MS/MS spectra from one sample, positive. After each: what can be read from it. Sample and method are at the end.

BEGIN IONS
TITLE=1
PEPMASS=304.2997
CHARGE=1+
304.298 999 C21H38N+ (precursor)
212.237 283 C14H30N+ (C7H8 lost)
91.053 226 C7H7+
115.071 74
245.024 68
238.022 48
281.952 48
262.063 45
END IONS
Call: The ion is C21H38N+. Likely class: Benzene and substituted derivatives. It comes off at 485 s.

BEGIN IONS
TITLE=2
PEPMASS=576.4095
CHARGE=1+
576.410 999 C30H58NO9+ (precursor)
559.382 145 C30H55O9+ (NH3 lost)
560.388 57
277.216 46 C18H29O2+
133.084 45 C6H13O3+
89.059 43 C4H9O2+
233.189 34
532.386 34 C28H54NO8+ (C2H4O lost)
447.254 30 C22H39O9+
221.139 27
177.109 25
121.066 19
165.092 18
175.100 14
147.080 14 C10H11O+
239.147 13 C10H23O6+
309.191 13 C14H29O7+
560.453 12
359.204 12 C18H31O7+
149.097 11 C10H13O+
515.372 11
532.503 10
522.849 10
297.152 9 C12H25O8+
519.013 9
561.411 9
448.258 9
561.151 9
END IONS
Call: The ion is C30H58NO9+. Likely class: Benzene and substituted derivatives. It comes off at 489 s.

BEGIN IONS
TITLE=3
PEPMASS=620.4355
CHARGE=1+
620.436 999 C32H62NO10+ (precursor)
603.411 147 C32H59O10+ (NH3 lost)
233.189 84
277.212 72
133.088 48
604.414 47
177.111 44
89.058 36 C4H9O2+
165.092 35
491.299 24
303.228 20
605.395 20
134.091 17
428.300 14 C23H42NO6+
221.135 13
278.228 13
309.190 12 C14H29O7+
209.124 12
321.236 12
147.077 10
242.938 10
239.153 10
540.057 10
175.095 10 C8H15O4+
500.889 10
253.143 9 C14H21O4+
234.968 9
483.897 9
END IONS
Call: The ion is C32H62NO10+. Likely class: Benzene and substituted derivatives. It comes off at 496 s.

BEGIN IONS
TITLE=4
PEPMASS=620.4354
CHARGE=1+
620.435 999 C32H62NO10+ (precursor)
603.407 128 C32H59O10+ (NH3 lost)
604.407 66 C31H58NO10+ (CH4 lost)
177.114 44
233.189 39
277.210 39
89.059 22 C4H9O2+
221.135 19
133.085 17 C6H13O3+
165.090 17
491.278 15
321.244 15
559.388 14
131.074 12
147.077 11
209.116 11 C12H17O3+
581.353 11
190.122 10 C12H16NO+
149.103 9
222.144 9
278.213 9
576.397 9
605.417 9
577.419 8
491.311 8
87.041 7
234.191 7
391.000 7
END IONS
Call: The ion is C32H62NO10+. Likely class: Benzene and substituted derivatives. It comes off at 498 s.

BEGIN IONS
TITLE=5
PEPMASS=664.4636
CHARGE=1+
664.463 999 C34H66NO11+ (precursor)
647.438 191 C34H63O11+ (NH3 lost)
89.058 77 C4H9O2+
233.193 70
133.086 59 C6H13O3+
277.216 56 C18H29O2+
648.433 50 C33H62NO11+ (CH4 lost)
87.042 30
177.111 29
121.065 26
321.235 24
210.128 19 C15H16N+
647.501 19
535.318 18
265.174 17
648.475 17
234.196 16
649.446 15
559.397 15
147.081 14 C10H11O+
115.053 12 C9H7+
209.121 12
180.039 11
191.117 11
563.448 11 C31H63O8+
133.060 10
211.127 10
178.121 10 C11H16NO+
END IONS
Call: The ion is C34H66NO11+. Likely class: Benzene and substituted derivatives. It comes off at 503 s.

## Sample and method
Mass spectrometer: maXis 4G
This injection: run type: blank
Dataset: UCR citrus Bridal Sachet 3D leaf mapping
Keywords: citrus, orange, HLB, greening, leaf
Accession: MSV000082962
